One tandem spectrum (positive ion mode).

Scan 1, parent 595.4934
**TALL** 279.231 [C18H31O2+],391.356 [C26H47O2+],559.471 [C36H63O4+ (2 H2O lost)],577.481 [C36H65O5+ (H2O lost)]
**MEDIUM** 97.101 [C7H13+],185.118 [C10H17O3+],405.371 [C27H49O2+],435.347 [C27H47O4+],463.377 [C29H51O4+],560.475
Call: Tentative composition C36H67O6+. Estimated probability 0.88.

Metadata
Sample origin: Homo sapiens
Acquired on: 6545 Q-TOF LC/MS
Study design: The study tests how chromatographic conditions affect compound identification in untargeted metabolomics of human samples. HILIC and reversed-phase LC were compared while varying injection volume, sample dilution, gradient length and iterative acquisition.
Dose: 05 uL injection
Study: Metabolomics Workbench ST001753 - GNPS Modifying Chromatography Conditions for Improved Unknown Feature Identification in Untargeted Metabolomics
